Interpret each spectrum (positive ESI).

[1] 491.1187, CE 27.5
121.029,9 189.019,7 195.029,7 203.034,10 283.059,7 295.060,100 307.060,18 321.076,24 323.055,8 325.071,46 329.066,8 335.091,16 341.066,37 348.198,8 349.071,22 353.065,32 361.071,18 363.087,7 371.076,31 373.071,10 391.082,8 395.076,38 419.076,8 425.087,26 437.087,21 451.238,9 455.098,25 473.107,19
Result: C23H23O12+; most likely C23H22O12 as [M+H]+. No structure assigned. Confidence 0.95.
Annotated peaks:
  m/z 473.107 C23H21O11+ (loss of H2O)
  m/z 455.098 C23H19O10+ (loss of 2 H2O)
  m/z 437.087 C23H17O9+ (loss of 3 H2O)
  m/z 425.087 C22H17O9+ (loss of CH6O3)
  m/z 419.076 C23H15O8+ (loss of H8O4)
  m/z 395.076 C21H15O8+ (loss of C2H8O4)
  m/z 391.082 C22H15O7+ (loss of CH8O5)
  m/z 373.071 C22H13O6+ (loss of CH10O6)
  m/z 371.076 C19H15O8+ (loss of C4H8O4)
  m/z 363.087 C21H15O6+ (loss of C2H8O6)
  m/z 361.071 C21H13O6+ (loss of C2H10O6)
  m/z 353.065 C19H13O7+ (loss of C4H10O5)
  m/z 349.071 C20H13O6+ (loss of C3H10O6)
  m/z 341.066 C18H13O7+ (loss of C5H10O5)
  m/z 335.091 C20H15O5+ (loss of C3H8O7)
  m/z 329.066 C17H13O7+ (loss of C6H10O5)
  m/z 325.071 C18H13O6+ (loss of C5H10O6)
  m/z 323.055 C18H11O6+ (loss of C5H12O6)
  m/z 321.076 C19H13O5+ (loss of C4H10O7)
  m/z 307.060 C18H11O5+ (loss of C5H12O7)
  m/z 295.060 C17H11O5+ (loss of C6H12O7)
  m/z 203.034 C11H7O4+
  m/z 195.029 C9H7O5+
  m/z 121.029 C7H5O2+

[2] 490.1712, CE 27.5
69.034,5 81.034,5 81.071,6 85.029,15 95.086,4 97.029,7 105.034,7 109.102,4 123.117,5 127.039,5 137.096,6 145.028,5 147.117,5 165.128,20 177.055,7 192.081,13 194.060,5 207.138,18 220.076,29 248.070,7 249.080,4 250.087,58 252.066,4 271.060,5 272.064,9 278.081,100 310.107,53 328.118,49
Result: C24H28NO10+; most likely C24H27NO10 as [M+H]+. No structure assigned. Confidence 0.96.
Annotated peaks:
  m/z 328.118 C18H18NO5+ (loss of C6H10O5)
  m/z 310.107 C18H16NO4+ (loss of C6H12O6)
  m/z 278.081 C17H12NO3+
  m/z 271.060 C15H11O5+
  m/z 252.066 C15H10NO3+
  m/z 250.087 C16H12NO2+
  m/z 248.070 C16H10NO2+
  m/z 220.076 C15H10NO+
  m/z 207.138 C13H19O2+
  m/z 194.060 C13H8NO+
  m/z 192.081 C14H10N+
  m/z 177.055 C10H9O3+
  m/z 165.128 C11H17O+
  m/z 147.117 C11H15+
  m/z 145.028 C9H5O2+
  m/z 137.096 C9H13O+
  m/z 127.039 C6H7O3+
  m/z 123.117 C9H15+
  m/z 109.102 C8H13+
  m/z 105.034 C7H5O+
  m/z 97.029 C5H5O2+
  m/z 85.029 C4H5O2+
  m/z 81.071 C6H9+
  m/z 81.034 C5H5O+
  m/z 69.034 C4H5O+
Possible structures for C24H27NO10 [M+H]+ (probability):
  COC1C=CC2=CC(=O)N3CC(OC4OC(CO)C(O)C(O)C4O)c4cc5c(cc4C23C1)OCO5 (in silico) 19%
  none of these 81%

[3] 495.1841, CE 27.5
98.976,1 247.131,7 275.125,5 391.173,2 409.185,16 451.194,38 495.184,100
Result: C22H32NaO11+; most likely C22H32O11 as [M+Na]+. No structure assigned. Confidence 0.92.
Annotated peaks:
  m/z 495.184 precursor
  m/z 451.194 C21H32NaO9+ (loss of CO2)
  m/z 391.173 C19H28NaO7+ (loss of C3H4O4)
  m/z 275.125 C14H20NaO4+
  m/z 247.131 C13H20NaO3+

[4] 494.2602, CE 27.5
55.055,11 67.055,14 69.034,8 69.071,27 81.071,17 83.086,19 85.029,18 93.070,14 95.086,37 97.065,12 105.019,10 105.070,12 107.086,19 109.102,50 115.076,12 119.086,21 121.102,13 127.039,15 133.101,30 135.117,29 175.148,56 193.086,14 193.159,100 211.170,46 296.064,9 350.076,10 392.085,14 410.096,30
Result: C22H40NO11+; most likely C22H36O11 as [M+NH4]+. No structure assigned. Confidence 0.95.
Annotated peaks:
  m/z 211.170 C13H23O2+
  m/z 193.159 C13H21O+
  m/z 193.086 C11H13O3+
  m/z 175.148 C13H19+
  m/z 135.117 C10H15+
  m/z 133.101 C10H13+
  m/z 127.039 C6H7O3+
  m/z 121.102 C9H13+
  m/z 119.086 C9H11+
  m/z 115.076 C6H11O2+
  m/z 109.102 C8H13+
  m/z 107.086 C8H11+
  m/z 105.070 C8H9+
  m/z 105.019 C3H5O4+
  m/z 97.065 C6H9O+
  m/z 95.086 C7H11+
  m/z 93.070 C7H9+
  m/z 85.029 C4H5O2+
  m/z 83.086 C6H11+
  m/z 81.071 C6H9+
  m/z 69.071 C5H9+
  m/z 69.034 C4H5O+
  m/z 67.055 C5H7+
  m/z 55.055 C4H7+

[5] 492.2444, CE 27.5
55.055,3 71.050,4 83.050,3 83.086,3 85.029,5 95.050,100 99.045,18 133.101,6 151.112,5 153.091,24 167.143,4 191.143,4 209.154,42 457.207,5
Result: C22H38NO11+; most likely C22H34O11 as [M+NH4]+. No structure assigned. Confidence 0.97.
Annotated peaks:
  m/z 457.207 C22H33O10+ (loss of H2O + NH3)
  m/z 209.154 C13H21O2+
  m/z 153.091 C9H13O2+
  m/z 151.112 C10H15O+
  m/z 133.101 C10H13+
  m/z 99.045 C5H7O2+
  m/z 95.050 C6H7O+
  m/z 85.029 C4H5O2+
  m/z 71.050 C4H7O+

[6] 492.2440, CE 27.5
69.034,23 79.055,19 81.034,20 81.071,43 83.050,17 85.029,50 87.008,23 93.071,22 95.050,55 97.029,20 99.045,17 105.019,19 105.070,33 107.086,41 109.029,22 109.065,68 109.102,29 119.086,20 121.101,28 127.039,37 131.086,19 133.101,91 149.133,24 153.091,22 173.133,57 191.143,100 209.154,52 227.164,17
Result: C22H38NO11+; most likely C22H34O11 as [M+NH4]+. No structure assigned. Confidence 0.99.
Annotated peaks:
  m/z 227.164 C13H23O3+
  m/z 209.154 C13H21O2+
  m/z 191.143 C13H19O+
  m/z 173.133 C13H17+
  m/z 153.091 C9H13O2+
  m/z 149.133 C11H17+
  m/z 133.101 C10H13+
  m/z 131.086 C10H11+
  m/z 127.039 C6H7O3+
  m/z 121.101 C9H13+
  m/z 119.086 C9H11+
  m/z 109.102 C8H13+
  m/z 109.065 C7H9O+
  m/z 109.029 C6H5O2+
  m/z 107.086 C8H11+
  m/z 105.070 C8H9+
  m/z 105.019 C3H5O4+
  m/z 99.045 C5H7O2+
  m/z 97.029 C5H5O2+
  m/z 95.050 C6H7O+
  m/z 93.071 C7H9+
  m/z 87.008 C3H3O3+
  m/z 85.029 C4H5O2+
  m/z 83.050 C5H7O+
  m/z 81.071 C6H9+
  m/z 81.034 C5H5O+
  m/z 79.055 C6H7+
  m/z 69.034 C4H5O+

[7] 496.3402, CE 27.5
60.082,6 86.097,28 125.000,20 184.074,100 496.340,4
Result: Lipid: LPC 16:0 (C24H50NO7P, [M+H]+).
Annotated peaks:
  m/z 496.340 precursor
  m/z 184.074 C5H15NO4P+
  m/z 125.000 C2H6O4P+
  m/z 86.097 C5H12N+
  m/z 60.082 C3H10N+

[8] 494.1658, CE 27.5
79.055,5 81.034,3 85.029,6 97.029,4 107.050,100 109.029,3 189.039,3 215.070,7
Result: C23H28NO11+; most likely C23H24O11 as [M+NH4]+. No structure assigned. Confidence 0.97.
Annotated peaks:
  m/z 215.070 C13H11O3+
  m/z 107.050 C7H7O+
  m/z 85.029 C4H5O2+
  m/z 79.055 C6H7+
Possible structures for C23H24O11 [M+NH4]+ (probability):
  O=C(O)CC(=O)OCC1OC(Oc2ccccc2COC(=O)c2ccccc2)C(O)C(O)C1O (in silico) 16%
  none of these 84%

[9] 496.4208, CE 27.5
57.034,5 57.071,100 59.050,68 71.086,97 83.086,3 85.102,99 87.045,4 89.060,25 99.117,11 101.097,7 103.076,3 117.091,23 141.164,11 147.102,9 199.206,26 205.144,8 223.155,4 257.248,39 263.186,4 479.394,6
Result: C26H58NO7+; most likely C26H54O7 as [M+NH4]+. No structure assigned. Confidence 0.94.
Annotated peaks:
  m/z 479.394 C26H55O7+ (loss of NH3)
  m/z 257.248 C16H33O2+
  m/z 223.155 C10H23O5+
  m/z 205.144 C10H21O4+
  m/z 199.206 C13H27O+
  m/z 147.102 C7H15O3+
  m/z 141.164 C10H21+
  m/z 117.091 C6H13O2+
  m/z 101.097 C6H13O+
  m/z 99.117 C7H15+
  m/z 85.102 C6H13+
  m/z 71.086 C5H11+
  m/z 59.050 C3H7O+
  m/z 57.071 C4H9+
  m/z 57.034 C3H5O+
Possible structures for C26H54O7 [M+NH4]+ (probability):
  CCCCCCCCCCOCC(C)OCC(C)OCC(C)OCC(C)OCCOCCO (in silico) 21%
  none of these 79%

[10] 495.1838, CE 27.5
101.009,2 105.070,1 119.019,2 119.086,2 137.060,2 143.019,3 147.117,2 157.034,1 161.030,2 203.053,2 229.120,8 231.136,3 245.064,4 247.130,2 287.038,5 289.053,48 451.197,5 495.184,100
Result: C22H32NaO11+; most likely C22H32O11 as [M+Na]+. No structure assigned. Confidence 0.95.
Annotated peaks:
  m/z 495.184 precursor
  m/z 289.053 C9H14NaO9+
  m/z 287.038 C9H12NaO9+
  m/z 247.130 C13H20NaO3+
  m/z 245.064 C8H14NaO7+
  m/z 231.136 C13H20NaO2+
  m/z 229.120 C13H18NaO2+
  m/z 147.117 C11H15+
  m/z 143.019 C2H7O7+

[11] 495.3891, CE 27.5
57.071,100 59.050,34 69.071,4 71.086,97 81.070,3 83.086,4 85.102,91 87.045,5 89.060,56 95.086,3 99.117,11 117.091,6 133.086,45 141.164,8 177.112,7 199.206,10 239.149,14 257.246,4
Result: Composition C26H55O8+; not identified further. Class: Organooxygen compounds. Confidence 0.99.
Annotated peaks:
  m/z 239.149 C10H23O6+
  m/z 199.206 C13H27O+
  m/z 177.112 C8H17O4+
  m/z 141.164 C10H21+
  m/z 133.086 C6H13O3+
  m/z 117.091 C6H13O2+
  m/z 99.117 C7H15+
  m/z 89.060 C4H9O2+
  m/z 87.045 C4H7O2+
  m/z 85.102 C6H13+
  m/z 83.086 C6H11+
  m/z 71.086 C5H11+
  m/z 69.071 C5H9+
  m/z 59.050 C3H7O+
  m/z 57.071 C4H9+

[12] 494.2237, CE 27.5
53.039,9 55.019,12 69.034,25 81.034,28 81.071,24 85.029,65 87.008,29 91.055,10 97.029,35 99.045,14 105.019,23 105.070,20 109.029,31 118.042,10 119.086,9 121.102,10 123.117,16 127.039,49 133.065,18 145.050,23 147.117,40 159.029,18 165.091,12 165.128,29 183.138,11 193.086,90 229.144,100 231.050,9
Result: C21H36NO12+; most likely C21H32O12 as [M+NH4]+. No structure assigned. Confidence 0.83.
Annotated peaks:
  m/z 231.050 C9H11O7+
  m/z 229.144 C12H21O4+
  m/z 193.086 C11H13O3+
  m/z 183.138 C11H19O2+
  m/z 165.128 C11H17O+
  m/z 165.091 C10H13O2+
  m/z 159.029 C6H7O5+
  m/z 147.117 C11H15+
  m/z 145.050 C6H9O4+
  m/z 133.065 C9H9O+
  m/z 127.039 C6H7O3+
  m/z 123.117 C9H15+
  m/z 121.102 C9H13+
  m/z 119.086 C9H11+
  m/z 118.042 C8H6O+•
  m/z 109.029 C6H5O2+
  m/z 105.070 C8H9+
  m/z 105.019 C3H5O4+
  m/z 99.045 C5H7O2+
  m/z 97.029 C5H5O2+
  m/z 91.055 C7H7+
  m/z 87.008 C3H3O3+
  m/z 85.029 C4H5O2+
  m/z 81.071 C6H9+
  m/z 81.034 C5H5O+
  m/z 69.034 C4H5O+
  m/z 55.019 C3H3O+
  m/z 53.039 C4H5+

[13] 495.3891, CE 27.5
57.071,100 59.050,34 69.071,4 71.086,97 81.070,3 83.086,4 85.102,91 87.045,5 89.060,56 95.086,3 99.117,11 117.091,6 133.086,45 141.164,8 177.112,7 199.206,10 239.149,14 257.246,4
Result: Composition C26H55O8+; not identified further. Confidence 0.99.
Annotated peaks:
  m/z 239.149 C10H23O6+
  m/z 199.206 C13H27O+
  m/z 177.112 C8H17O4+
  m/z 141.164 C10H21+
  m/z 133.086 C6H13O3+
  m/z 117.091 C6H13O2+
  m/z 99.117 C7H15+
  m/z 89.060 C4H9O2+
  m/z 87.045 C4H7O2+
  m/z 85.102 C6H13+
  m/z 83.086 C6H11+
  m/z 71.086 C5H11+
  m/z 69.071 C5H9+
  m/z 59.050 C3H7O+
  m/z 57.071 C4H9+

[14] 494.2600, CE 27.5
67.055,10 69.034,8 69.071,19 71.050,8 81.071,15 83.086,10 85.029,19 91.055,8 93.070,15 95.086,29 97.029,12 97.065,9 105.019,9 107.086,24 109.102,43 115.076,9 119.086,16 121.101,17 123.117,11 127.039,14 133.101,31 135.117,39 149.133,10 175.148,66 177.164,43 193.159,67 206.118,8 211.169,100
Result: C22H40NO11+; most likely C22H36O11 as [M+NH4]+. No structure assigned. Confidence 0.97.
Annotated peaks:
  m/z 211.169 C13H23O2+
  m/z 206.118 C12H16NO2+
  m/z 193.159 C13H21O+
  m/z 177.164 C13H21+
  m/z 175.148 C13H19+
  m/z 149.133 C11H17+
  m/z 135.117 C10H15+
  m/z 133.101 C10H13+
  m/z 127.039 C6H7O3+
  m/z 123.117 C9H15+
  m/z 121.101 C9H13+
  m/z 119.086 C9H11+
  m/z 115.076 C6H11O2+
  m/z 109.102 C8H13+
  m/z 107.086 C8H11+
  m/z 105.019 C3H5O4+
  m/z 97.065 C6H9O+
  m/z 97.029 C5H5O2+
  m/z 95.086 C7H11+
  m/z 93.070 C7H9+
  m/z 91.055 C7H7+
  m/z 85.029 C4H5O2+
  m/z 83.086 C6H11+
  m/z 81.071 C6H9+
  m/z 71.050 C4H7O+
  m/z 69.071 C5H9+
  m/z 69.034 C4H5O+
  m/z 67.055 C5H7+

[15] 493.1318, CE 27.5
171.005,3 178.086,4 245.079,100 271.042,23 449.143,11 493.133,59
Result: C21H26NaO12+; most likely C21H26O12 as [M+Na]+. No structure assigned. Confidence 0.96.
Annotated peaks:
  m/z 493.133 precursor
  m/z 449.143 C20H26NaO10+ (loss of CO2)
  m/z 271.042 C9H12NaO8+
  m/z 245.079 C12H14NaO4+
Possible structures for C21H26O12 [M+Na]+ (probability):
  CCCCOC(=O)c1ccccc1C(=O)OC1OC(COC(=O)CC(=O)O)C(O)C(O)C1O (in silico) 14%
  none of these 86%

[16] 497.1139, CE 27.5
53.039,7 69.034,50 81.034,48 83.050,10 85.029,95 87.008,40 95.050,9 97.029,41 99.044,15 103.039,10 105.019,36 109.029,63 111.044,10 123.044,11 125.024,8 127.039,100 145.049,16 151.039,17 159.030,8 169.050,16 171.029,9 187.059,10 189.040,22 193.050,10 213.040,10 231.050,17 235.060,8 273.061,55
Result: Tentative composition C18H25O16+. Confidence 0.77.
Annotated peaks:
  m/z 273.061 C11H13O8+
  m/z 235.060 C12H11O5+
  m/z 231.050 C9H11O7+
  m/z 213.040 C9H9O6+
  m/z 193.050 C10H9O4+
  m/z 189.040 C7H9O6+
  m/z 187.059 C8H11O5+
  m/z 171.029 C7H7O5+
  m/z 169.050 C8H9O4+
  m/z 159.030 C6H7O5+
  m/z 151.039 C8H7O3+
  m/z 145.049 C6H9O4+
  m/z 127.039 C6H7O3+
  m/z 125.024 C6H5O3+
  m/z 123.044 C7H7O2+
  m/z 111.044 C6H7O2+
  m/z 109.029 C6H5O2+
  m/z 105.019 C3H5O4+
  m/z 103.039 C4H7O3+
  m/z 99.044 C5H7O2+
  m/z 97.029 C5H5O2+
  m/z 95.050 C6H7O+
  m/z 87.008 C3H3O3+
  m/z 85.029 C4H5O2+
  m/z 83.050 C5H7O+
  m/z 81.034 C5H5O+
  m/z 69.034 C4H5O+
  m/z 53.039 C4H5+

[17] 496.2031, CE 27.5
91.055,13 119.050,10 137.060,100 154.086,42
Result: Level 4: C20H34NO13+.
Annotated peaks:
  m/z 154.086 C8H12NO2+
  m/z 137.060 C8H9O2+
  m/z 119.050 C8H7O+
  m/z 91.055 C7H7+

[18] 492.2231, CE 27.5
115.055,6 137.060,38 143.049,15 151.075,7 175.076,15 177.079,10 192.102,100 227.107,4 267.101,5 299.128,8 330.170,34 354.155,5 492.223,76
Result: C25H34NO9+; most likely C25H33NO9 as [M+H]+. No structure assigned. Class: Isoquinolines and derivatives. Confidence 0.99.
Annotated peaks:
  m/z 492.223 precursor
  m/z 354.155 C17H24NO7+ (loss of C8H10O2)
  m/z 330.170 C19H24NO4+ (loss of C6H10O5)
  m/z 299.128 C18H19O4+ (loss of C7H15NO5)
  m/z 267.101 C17H15O3+
  m/z 192.102 C11H14NO2+
  m/z 175.076 C11H11O2+
  m/z 151.075 C9H11O2+
  m/z 143.049 C10H7O+
  m/z 137.060 C8H9O2+
  m/z 115.055 C9H7+

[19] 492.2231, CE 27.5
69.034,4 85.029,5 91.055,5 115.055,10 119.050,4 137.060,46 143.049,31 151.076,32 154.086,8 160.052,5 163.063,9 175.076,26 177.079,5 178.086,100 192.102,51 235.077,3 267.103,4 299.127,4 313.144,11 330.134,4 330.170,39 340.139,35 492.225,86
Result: C25H34NO9+; most likely C25H33NO9 as [M+H]+. No structure assigned. Confidence 0.98.
Annotated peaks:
  m/z 492.225 precursor
  m/z 340.139 C16H22NO7+ (loss of C9H12O2)
  m/z 330.170 C19H24NO4+ (loss of C6H10O5)
  m/z 313.144 C19H21O4+ (loss of C6H13NO5)
  m/z 192.102 C11H14NO2+
  m/z 178.086 C10H12NO2+
  m/z 175.076 C11H11O2+
  m/z 154.086 C8H12NO2+
  m/z 151.076 C9H11O2+
  m/z 143.049 C10H7O+
  m/z 137.060 C8H9O2+
  m/z 115.055 C9H7+
  m/z 91.055 C7H7+
  m/z 85.029 C4H5O2+

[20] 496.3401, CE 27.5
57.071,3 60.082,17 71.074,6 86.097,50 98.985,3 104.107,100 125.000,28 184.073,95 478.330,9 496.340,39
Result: Lipid: LPC 16:0 (C24H50NO7P, [M+H]+).
Annotated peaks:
  m/z 496.340 precursor
  m/z 478.330 C24H49NO6P+ (loss of H2O)
  m/z 184.073 C5H15NO4P+
  m/z 125.000 C2H6O4P+
  m/z 104.107 C5H14NO+
  m/z 86.097 C5H12N+
  m/z 60.082 C3H10N+

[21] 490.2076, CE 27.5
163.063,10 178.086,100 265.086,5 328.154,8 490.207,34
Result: Tentative composition C25H32NO9+. Confidence 0.74.
Annotated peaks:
  m/z 490.207 precursor
  m/z 328.154 C19H22NO4+ (loss of C6H10O5)
  m/z 265.086 C17H13O3+
  m/z 178.086 C10H12NO2+

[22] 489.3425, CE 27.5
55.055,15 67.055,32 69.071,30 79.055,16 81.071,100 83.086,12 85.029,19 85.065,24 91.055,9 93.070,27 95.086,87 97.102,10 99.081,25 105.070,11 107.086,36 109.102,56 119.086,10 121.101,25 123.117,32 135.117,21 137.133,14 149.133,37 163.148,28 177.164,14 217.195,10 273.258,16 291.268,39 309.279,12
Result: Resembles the [M+H]+ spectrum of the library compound (C=C1C(OC2OC(CO)C(O)C(O)C2O)CC2C(C)(C)C(O)CCC2(C)C1CCC(C)=CCO, m/z 485.3109); the precursor differs by +H4. Formula C26H48O8, [M+H]+. Treat the relationship as a lead only.
Annotated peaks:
  m/z 217.195 C16H25+
  m/z 177.164 C13H21+
  m/z 163.148 C12H19+
  m/z 149.133 C11H17+
  m/z 137.133 C10H17+
  m/z 135.117 C10H15+
  m/z 123.117 C9H15+
  m/z 121.101 C9H13+
  m/z 119.086 C9H11+
  m/z 109.102 C8H13+
  m/z 107.086 C8H11+
  m/z 105.070 C8H9+
  m/z 99.081 C6H11O+
  m/z 97.102 C7H13+
  m/z 95.086 C7H11+
  m/z 93.070 C7H9+
  m/z 91.055 C7H7+
  m/z 85.029 C4H5O2+
  m/z 83.086 C6H11+
  m/z 81.071 C6H9+
  m/z 79.055 C6H7+
  m/z 69.071 C5H9+
  m/z 67.055 C5H7+
  m/z 55.055 C4H7+

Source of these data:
Organism listed for the study: Erythrina variegata
Acquired on: Q Exactive
Dataset: Reference metabolome of Erythrina variegata, several tissues, redundant spectra removed
